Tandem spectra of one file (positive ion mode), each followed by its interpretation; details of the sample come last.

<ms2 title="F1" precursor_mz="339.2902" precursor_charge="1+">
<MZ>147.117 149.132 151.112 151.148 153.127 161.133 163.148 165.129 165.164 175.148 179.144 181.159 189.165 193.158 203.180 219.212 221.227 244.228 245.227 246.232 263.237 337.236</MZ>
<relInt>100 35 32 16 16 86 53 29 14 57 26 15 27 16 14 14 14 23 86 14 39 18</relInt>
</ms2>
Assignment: Ion C21H39O3+, likely [M+H]+ of C21H38O3; structure open. Likely class: Fatty Acyls. Confidence 0.99. It comes off at 4.6 min.
Annotated peaks: 147.117 = C11H15+; 149.132 = C11H17+; 151.112 = C10H15O+; 151.148 = C11H19+; 153.127 = C10H17O+; 161.133 = C12H17+; 163.148 = C12H19+; 165.164 = C12H21+; 175.148 = C13H19+; 181.159 = C12H21O+; 193.158 = C13H21O+; 221.227 = C16H29+; 263.237 = C18H31O+ (C3H8O2 lost)

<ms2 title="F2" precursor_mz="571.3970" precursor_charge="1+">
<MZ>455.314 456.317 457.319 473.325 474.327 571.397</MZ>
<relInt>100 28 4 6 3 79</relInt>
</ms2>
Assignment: Ion C33H56NaO6+, likely [M+Na]+ of C33H56O6; structure open. Likely class: Steroids and steroid derivatives. Confidence 0.98. It comes off at 4.7 min.
Annotated peaks: 455.314 = C27H44NaO4+; 571.397 = C33H56NaO6+ (precursor)

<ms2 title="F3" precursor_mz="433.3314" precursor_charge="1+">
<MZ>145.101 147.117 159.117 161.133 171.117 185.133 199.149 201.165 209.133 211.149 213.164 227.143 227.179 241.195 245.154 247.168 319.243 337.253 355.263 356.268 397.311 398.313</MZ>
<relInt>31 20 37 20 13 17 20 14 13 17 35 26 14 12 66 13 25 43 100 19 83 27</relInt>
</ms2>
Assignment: Composition C27H45O4+; not identified further. Likely class: Steroids and steroid derivatives. Confidence 0.98. It comes off at 4.7 min.
Annotated peaks: 145.101 = C11H13+; 147.117 = C11H15+; 159.117 = C12H15+; 161.133 = C12H17+; 171.117 = C13H15+; 213.164 = C16H21+; 227.143 = C16H19O+; 227.179 = C17H23+; 241.195 = C18H25+; 247.168 = C16H23O2+; 319.243 = C24H31+; 337.253 = C24H33O+ (C3H12O3 lost); 355.263 = C24H35O2+ (C3H10O2 lost); 397.311 = C27H41O2+ (2 H2O lost)
Ranked candidates for C27H46O5 [M+H-H2O]+: 0.39 CC(C)OC(=O)CCC(C)C1CCC2C3C(O)CC4CC(O)CCC4(C)C3CC(O)C12C; 0.12 CCCOC(=O)CCC(C)C1CCC2C3C(O)CC4CC(O)CCC4(C)C3CC(O)C12C; 0.04 CC(C)OC1CC2CC(O)CCC2(C)C2CC(O)C3(C)C(C(C)CCC(=O)O)CCC3C12; 0.04 CC(C)OC1CCC2(C)C(C1)CC(O)C1C2CC(O)C2(C)C(C(C)CCC(=O)O)CCC12; 0.41 other

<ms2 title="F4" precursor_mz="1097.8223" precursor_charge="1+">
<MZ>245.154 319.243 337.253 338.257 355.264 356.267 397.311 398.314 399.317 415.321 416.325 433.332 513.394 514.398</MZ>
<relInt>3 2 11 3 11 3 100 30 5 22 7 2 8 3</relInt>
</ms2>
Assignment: Ion C66H113O12+, likely [2M+H]+ of C33H56O6; structure open. Likely class: Steroids and steroid derivatives. This ion alone may not settle the call. Confidence 0.90. It comes off at 4.8 min.
Annotated peaks: 337.253 = C24H33O+; 355.264 = C24H35O2+; 397.311 = C27H41O2+; 415.321 = C27H43O3+; 513.394 = C33H53O4+

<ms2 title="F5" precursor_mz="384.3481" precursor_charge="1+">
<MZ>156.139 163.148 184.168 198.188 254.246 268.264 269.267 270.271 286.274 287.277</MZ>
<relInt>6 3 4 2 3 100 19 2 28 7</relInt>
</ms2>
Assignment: Ion C23H46NO3+, likely [M+H]+ of C23H45NO3; structure open. Confidence 0.92. It comes off at 4.9 min.
Annotated peaks: 156.139 = C9H18NO+; 184.168 = C11H22NO+; 268.264 = C17H34NO+; 286.274 = C17H36NO2+ (C6H10O lost)

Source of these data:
Mass spectrometer: maXis
Study design: Synthetic mixtures of acyl esters were made by esterification with fatty acids of different chain lengths and analysed by LC-MS/MS to create reference MS/MS spectra. These spectra support reverse metabolomics searches of public data. No biological comparison is designed.
Run type: standard
Material: synthetic acyl ester mixture with fatty acid C6:0
Method: LC-MS/MS, maXis Q-ToF, positive mode
Title: Synthetic mixtures of acyl esters
Keywords: acyl esters, lipid
